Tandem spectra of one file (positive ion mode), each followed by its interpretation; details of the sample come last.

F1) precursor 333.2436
97.0652,8 <C6H9O+>
109.0649,6 <C7H9O+>
133.1010,3 <C10H13+>
145.1012,6 <C11H13+ (loss of C10H20O3)>
159.1168,3 <C12H15+ (loss of C9H18O3)>
161.0961,4 <C11H13O+ (loss of C10H20O2)>
163.1117,6 <C11H15O+ (loss of C10H18O2)>
245.1896,3 <C17H25O+ (loss of C4H8O2)>
273.1848,5 <C18H25O2+ (loss of C3H8O)>
273.2213,4 <C19H29O+ (loss of C2H4O2)>
275.1517,3
287.2369,11 <C20H31O+ (loss of CH2O2)>
297.2211,10 <C21H29O+ (loss of 2 H2O)>
308.1750,5
309.9000,4
315.2318,51 <C21H31O2+ (loss of H2O)>
324.1879,5
333.2422,100 <C21H33O3+ precursor>
Call: Ion formula C21H33O3+; adduct and structure open. Observed at 12.3 min.

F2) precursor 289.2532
81.0704,21 <C6H9+>
90.9771,16
95.0860,21 <C7H11+ (loss of C13H22O)>
109.1014,33 <C8H13+ (loss of C12H20O)>
121.1013,25 <C9H13+ (loss of C11H20O)>
123.1169,16 <C9H15+ (loss of C11H18O)>
127.1118,49 <C8H15O+ (loss of C12H18)>
135.1167,27 <C10H15+ (loss of C10H18O)>
147.1168,19 <C11H15+ (loss of C9H18O)>
149.1324,90 <C11H17+ (loss of C9H16O)>
163.1479,19 <C12H19+ (loss of C8H14O)>
187.1480,29 <C14H19+ (loss of C6H14O)>
201.1637,18 <C15H21+ (loss of C5H12O)>
203.1793,98 <C15H23+ (loss of C5H10O)>
215.1694,31
271.1075,55
271.2417,52 <C20H31+ (loss of H2O)>
289.2524,100 <C20H33O+ precursor>
Call: Ion formula C20H33O+; adduct and structure open. Observed at 12.4 min.

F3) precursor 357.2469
67.0548,10 <C5H7+>
81.0705,25 <C6H9+>
93.0703,12 <C7H9+>
95.0163,21 <C2H7O2S+>
95.0859,17 <C7H11+>
107.0857,11 <C8H11+>
109.1015,15 <C8H13+>
111.0806,9 <C7H11O+>
121.1013,11 <C9H13+>
135.1169,15 <C10H15+>
147.1167,9 <C11H15+>
149.1324,10 <C11H17+>
187.0782,9 <C9H15O2S+ (loss of C11H22O)>
245.2264,10 <C18H29+ (loss of C2H8O3S)>
281.1930,9 <C17H29OS+ (loss of C3H8O2)>
321.2243,53 <C20H33OS+ (loss of 2 H2O)>
339.2346,100 <C20H35O2S+ (loss of H2O)>
357.2438,20 <C20H37O3S+ precursor>
Call: Precursor ion composition C20H37O3S+; no structure assigned. Observed at 12.5 min.

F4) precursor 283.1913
89.0602,3
95.0859,2
109.1013,2
133.0858,2
149.0961,2
159.1167,3
181.1221,4
191.1064,2
201.1635,3
205.1585,10 <C14H21O+ (loss of C2H6O3)>
219.1741,23 <C15H23O+ (loss of CH2O2 + H2O)>
237.1846,2
247.1691,39 <C16H23O2+ (loss of 2 H2O)>
265.1796,100 <C16H25O3+ (loss of H2O)>
283.1881,7 <C16H27O4+ precursor>
Call: Likely formula C16H26O4 ([M+H]+, ion C16H27O4+). Observed at 12.5 min.

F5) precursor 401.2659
85.0289,7 <C4H5O2+>
100.1124,15 <C6H14N+>
125.0962,4 <C8H13O+>
129.0547,7 <C6H9O3+>
147.0650,7 <C6H11O4+>
147.1166,3
175.0963,4
183.1012,4
189.1120,5 <C9H17O4+>
201.1119,10 <C10H17O4+>
210.1487,100 <C12H20NO2+ (loss of C8H17NO4)>
227.1752,7 <C12H23N2O2+ (loss of C8H14O4)>
228.1592,28 <C12H22NO3+ (loss of C8H15NO3)>
242.1749,51 <C13H24NO3+ (loss of C7H13NO3)>
259.2015,18 <C13H27N2O3+ (loss of C7H10O3)>
337.2119,33 <C18H29N2O4+ (loss of C2H8O2)>
369.2381,42 <C19H33N2O5+ (loss of CH4O)>
401.2654,14 <C20H37N2O6+ precursor>
Call: Likely formula C20H36N2O6 ([M+H]+, ion C20H37N2O6+). Likely class: Fatty Acyls. Observed at 12.5 min.
Possible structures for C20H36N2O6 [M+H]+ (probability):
  COC(=O)CCCCC(=O)NCCCCCCNC(=O)CCCCC(=O)OC: 0.24
  O=C(O)CCCCCC(=O)NCCCCCCNC(=O)CCCCCC(=O)O: 0.03
  other: 0.73

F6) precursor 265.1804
95.0860,2 <C7H11+ (loss of C9H14O3)>
109.1015,2 <C8H13+ (loss of C8H12O3)>
121.1013,2 <C9H13+ (loss of C7H12O3)>
145.1011,2 <C11H13+ (loss of C5H12O3)>
149.0960,2 <C10H13O+ (loss of C6H12O2)>
183.9121,2
191.1066,2 <C12H15O2+ (loss of C4H10O)>
201.1637,3 <C15H21+ (loss of CH2O2 + H2O)>
201.9225,2
205.1586,22 <C14H21O+ (loss of C2H4O2)>
209.1171,8 <C12H17O3+ (loss of C4H8)>
215.2006,9
218.9833,2
219.1741,6 <C15H23O+ (loss of CH2O2)>
219.9332,2
241.9173,9
247.1691,17 <C16H23O2+ (loss of H2O)>
265.1795,100 <C16H25O3+ precursor>
Call: Ion formula C16H25O3+; adduct and structure open. Observed at 12.6 min.

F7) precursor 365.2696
81.0704,2
85.0653,3
135.0803,6 <C9H11O+>
147.1167,3
159.1167,3
173.1322,2
177.1274,5 <C12H17O+ (loss of C10H20O3)>
195.1378,8 <C12H19O2+ (loss of C10H18O2)>
215.9680,10
261.2212,2
289.2160,4 <C19H29O2+ (loss of C3H8O2)>
291.1952,38 <C18H27O3+ (loss of C4H10O)>
305.2108,12 <C19H29O3+ (loss of C3H8O)>
307.2266,18 <C19H31O3+ (loss of C3H6O)>
329.2472,22 <C22H33O2+ (loss of 2 H2O)>
347.2578,100 <C22H35O3+ (loss of H2O)>
348.2516,3
365.2682,61 <C22H37O4+ precursor>
Call: Ion formula C22H37O4+; adduct and structure open. Observed at 12.7 min.

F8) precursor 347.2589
81.0704,1 <C6H9+>
119.0858,1 <C9H11+>
123.0806,1 <C8H11O+>
135.0804,2 <C9H11O+>
136.0616,1
147.1166,1 <C11H15+>
149.0959,1 <C10H13O+ (loss of C12H22O2)>
159.1167,2 <C12H15+ (loss of C10H20O3)>
173.1320,1 <C13H17+ (loss of C9H18O3)>
177.1273,4 <C12H17O+ (loss of C10H18O2)>
191.1428,2 <C13H19O+ (loss of C9H16O2)>
215.2113,8
291.1952,9 <C18H27O3+ (loss of C4H8)>
301.2523,2 <C21H33O+ (loss of CH2O2)>
305.2110,1 <C19H29O3+ (loss of C3H6)>
311.2365,1 <C22H31O+ (loss of 2 H2O)>
329.2473,14 <C22H33O2+ (loss of H2O)>
347.2578,100 <C22H35O3+ precursor>
Call: Ion formula C22H35O3+; adduct and structure open. May be an in-source fragment of F7. Observed at 12.7 min.

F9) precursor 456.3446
100.1123,7 <C6H14N+>
170.1535,10 <C10H20NO+>
198.1487,100 <C11H20NO2+>
209.1648,10 <C12H21N2O+>
210.1487,72 <C12H20NO2+>
215.1880,9
215.1944,36
228.1593,24 <C12H22NO3+>
242.1748,21 <C13H24NO3+>
259.2014,29 <C13H27N2O3+ (loss of C11H19NO2)>
297.2535,24 <C17H33N2O2+ (loss of C7H13NO3)>
314.2802,6 <C17H36N3O2+ (loss of C7H10O3)>
336.2277,10
337.2117,28
369.2379,26 <C19H33N2O5+ (loss of C5H13N)>
424.3163,27 <C23H42N3O4+ (loss of CH4O)>
438.3322,11 <C24H44N3O4+ (loss of H2O)>
456.3425,40 <C24H46N3O5+ precursor>
Call: Likely formula C24H45N3O5 ([M+H]+, ion C24H46N3O5+). Observed at 12.8 min.

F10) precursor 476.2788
89.0601,14 <C4H9O2+>
107.9669,9
110.9614,7
123.1120,8
133.0860,14 <C6H13O3+>
136.9675,7
206.1668,8
216.8023,93
221.7772,7
235.9030,6
335.2577,100 <C21H35O3+ (loss of C2H8NO4P)>
364.4088,7
404.9921,8
405.0452,9
405.0601,7
405.0747,9
444.2807,8
471.1508,6
Call: lysophosphatidylethanolamine; LPE 18:3; C23H42NO7P; [M+H]+. The chain is known only by its carbons and double bonds. Observed at 12.8 min.

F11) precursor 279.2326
67.0549,9 <C5H7+>
81.0704,19 <C6H9+ (loss of C12H22O2)>
95.0859,24 <C7H11+ (loss of C11H20O2)>
109.1013,15 <C8H13+ (loss of C10H18O2)>
121.1013,11 <C9H13+ (loss of C9H18O2)>
123.1169,14 <C9H15+ (loss of C9H16O2)>
135.1167,10 <C10H15+ (loss of C8H16O2)>
137.1323,9 <C10H17+ (loss of C8H14O2)>
147.1168,8 <C11H15+ (loss of C7H16O2)>
213.9224,12
214.9217,16
221.1173,9
243.2107,11 <C18H27+ (loss of 2 H2O)>
257.1057,17
261.1483,10
261.2211,27 <C18H29O+ (loss of H2O)>
261.2404,10
279.2317,100 <C18H31O2+ precursor>
Call: Ion formula C18H31O2+; adduct and structure open. Observed at 12.8 min.

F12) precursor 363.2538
85.0653,8 <C5H9O+>
135.1169,3 <C10H15+>
147.1167,3 <C11H15+>
153.1272,3 <C10H17O+>
163.1118,3 <C11H15O+>
165.1273,4 <C11H17O+ (loss of C11H18O3)>
175.1116,3 <C12H15O+ (loss of C10H20O3)>
193.1223,7 <C12H17O2+ (loss of C10H18O2)>
217.8953,7
217.9012,6
263.2003,3 <C17H27O2+ (loss of C5H8O2)>
299.2372,2
303.2314,3 <C20H31O2+ (loss of C2H4O2)>
305.2107,7 <C19H29O3+ (loss of C3H6O)>
317.2466,6 <C21H33O2+ (loss of CH2O2)>
327.2314,16 <C22H31O2+ (loss of 2 H2O)>
345.2420,62 <C22H33O3+ (loss of H2O)>
363.2526,100 <C22H35O4+ precursor>
Call: Ion formula C22H35O4+; adduct and structure open. Observed at 12.9 min.

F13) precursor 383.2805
85.0653,2
175.1116,2
215.0494,27
277.1797,3
287.2006,2
289.2158,7 <C19H29O2+ (loss of C3H10O3)>
301.2526,3
305.2471,2
307.2267,3
308.8994,2
311.2359,5 <C22H31O+ (loss of H8O4)>
319.2626,2
329.2472,61 <C22H33O2+ (loss of 3 H2O)>
336.8948,4
347.2578,100 <C22H35O3+ (loss of 2 H2O)>
365.2478,3
365.2689,11 <C22H37O4+ (loss of H2O)>
Call: Likely formula C22H38O5 ([M+H]+, ion C22H39O5+). Observed at 12.9 min.
Possible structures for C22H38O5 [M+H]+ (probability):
  1a,1b-dihomo Prostaglandin E1, CCCCCC(O)C=CC1C(O)CC(=O)C1CCCCCCCCC(=O)O: 0.06
  16,16-dimethyl Prostaglandin E1, CCCCC(C)(C)C(O)C=CC1C(O)CC(=O)C1CCCCCCC(=O)O: 0.05
  other: 0.89

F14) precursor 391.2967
215.0476,7
247.2056,3
264.2319,14 <C17H30NO+ (loss of C6H9NO2)>
355.2738,2
373.2846,85 <C23H37N2O2+ (loss of H2O)>
391.2950,100 <C23H39N2O3+ precursor>
Call: Level 4: C23H38N2O3 | [M+H]+. Observed at 13.2 min.

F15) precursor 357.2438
81.0704,8 <C6H9+>
95.0163,5
95.0859,7 <C7H11+>
107.0857,5 <C8H11+>
109.1013,6 <C8H13+>
121.1013,9 <C9H13+>
135.1167,12 <C10H15+>
147.1169,7 <C11H15+>
149.1323,8 <C11H17+>
161.1323,9 <C12H17+ (loss of C11H16O3)>
175.1480,6 <C13H19+ (loss of C10H14O3)>
217.0407,10
257.1530,5 <C17H21O2+ (loss of C6H12O)>
293.2261,11 <C22H29+ (loss of CH2O2 + H2O)>
311.2368,8 <C22H31O+ (loss of CH2O2)>
321.2231,19 <C23H29O+ (loss of 2 H2O)>
339.2323,78 <C23H31O2+ (loss of H2O)>
357.2421,100 <C23H33O3+ precursor>
Call: Ion formula C23H33O3+; adduct and structure open. Observed at 13.2 min.

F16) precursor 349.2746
69.0705,2 <C5H9+>
81.0704,2 <C6H9+>
95.0859,3 <C7H11+>
109.1014,2 <C8H13+>
111.0442,2 <C6H7O2+>
127.0390,3 <C6H7O3+>
137.0597,2 <C8H9O2+>
165.0480,5
218.2057,4
223.0392,1
247.0393,4
289.0497,2
293.2109,8 <C18H29O3+ (loss of C4H8)>
301.0496,2
331.0603,2
331.1831,4
331.2629,13 <C22H35O2+ (loss of H2O)>
349.2735,100 <C22H37O3+ precursor>
Call: Ion formula C22H37O3+; adduct and structure open. Observed at 13.3 min.

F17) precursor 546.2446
75.8791,3
195.0027,4 <C3H9NaO6P+>
215.1066,55 <C14H15O2+>
215.1133,13
225.9481,3
277.1799,4
304.3772,5
373.7081,3
405.1350,4
405.2243,35 <C21H34NaO6+ (loss of C2H8NO4P)>
405.2897,3
405.3023,3
423.2352,21 <C21H36NaO7+ (loss of C2H6NO3P)>
453.1648,5
471.1747,10 <C20H33NaO9P+ (loss of C3H9NO)>
485.1907,22 <C21H35NaO9P+ (loss of C2H7NO)>
503.2010,100 <C21H37NaO10P+ (loss of C2H5N)>
546.2432,31 <C23H42NNaO10P+ precursor>
Call: Likely formula C23H42NO10P ([M+Na]+, ion C23H42NNaO10P+). Observed at 13.3 min.
Possible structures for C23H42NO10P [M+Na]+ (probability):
  CCCCCC(O)C=CC1C(O)CC(O)C1CC=CCC(=O)OC(CO)COP(=O)(O)OCCN (in silico): 0.12
  other: 0.88

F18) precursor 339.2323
57.0706,7 <C4H9+>
71.0861,6 <C5H11+>
81.0704,5 <C6H9+>
83.0861,5 <C6H11+>
95.0859,6 <C7H11+>
97.1015,6 <C7H13+>
98.9845,10
107.0857,4 <C8H11+>
121.1013,4 <C9H13+>
135.1168,9 <C10H15+>
147.1167,4 <C11H15+ (loss of C12H16O2)>
173.9717,4
257.1531,5 <C17H21O2+ (loss of C6H10)>
277.0005,5
279.2103,5 <C21H27+ (loss of C2H4O2)>
293.2262,10 <C22H29+ (loss of CH2O2)>
321.2225,19 <C23H29O+ (loss of H2O)>
339.2319,100 <C23H31O2+ precursor>
Call: Ion formula C23H31O2+; adduct and structure open. Observed at 13.4 min.
Possible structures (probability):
  CC12CCC(O)CC1CCC1=C2CCC2(C)C(C3=CC(=O)OC3)CCC12 as [M+H-H2O]+: 0.08
  Digitoxigenin, CC12CCC(O)CC1CCC1C2CCC2(C)C(C3=CC(=O)OC3)CCC12O as [M+H-2H2O]+: 0.04
  other: 0.88

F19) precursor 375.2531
107.0858,4 <C8H11+>
121.1013,6 <C9H13+>
135.1168,12 <C10H15+>
147.1168,5
187.1481,5
201.1637,5
214.0862,4
215.1792,5
216.7932,7
216.7998,13
231.1380,6 <C15H19O2+ (loss of C8H16O2)>
257.1535,6 <C17H21O2+ (loss of C6H14O2)>
293.2260,13 <C22H29+ (loss of CH6O4)>
321.2212,19 <C23H29O+ (loss of 3 H2O)>
339.2316,100 <C23H31O2+ (loss of 2 H2O)>
343.1369,9
357.2421,24 <C23H33O3+ (loss of H2O)>
375.2520,5 <C23H35O4+ precursor>
Call: Formula C23H34O4, ion [M+H]+. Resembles Digitoxigenin (CC12CCC(O)CC1CCC1C2CCC2(C)C(C3=CC(=O)OC3)CCC12O) but not peak for peak; possibly an isomer. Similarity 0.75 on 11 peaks. Observed at 13.4 min.

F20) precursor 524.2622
62.0607,3
137.0596,4 <C8H9O2+>
215.2661,2
215.2722,3
216.0632,3
231.1743,5 <C16H23O+>
249.1846,9 <C16H25O2+>
277.1796,100 <C17H25O3+>
295.1898,8 <C17H27O4+>
304.3767,4
320.2219,5 <C19H30NO3+>
351.2162,61 <C20H31O5+ (loss of C3H12NO5P)>
383.2423,5 <C21H35O6+ (loss of C2H8NO4P)>
407.3382,4
426.2898,3
431.1825,27 <C20H32O8P+ (loss of C3H11NO2)>
474.2245,5 <C22H37NO8P+ (loss of CH6O2)>
492.2344,5 <C22H39NO9P+ (loss of CH4O)>
Call: Ion formula C23H43NO10P+; adduct and structure open. Another ion of the same compound would help confirm this. Observed at 13.4 min.

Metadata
Organism or sample type: Euploea core
Mass spectrometer: Q Exactive
Study design: Untargeted metabolomics of a gut segment (midgut, MG1) from the butterfly Euploea core.
Title: Euploeacore ECMG1gutsegment untargeted mzxml
Keywords: euploea core
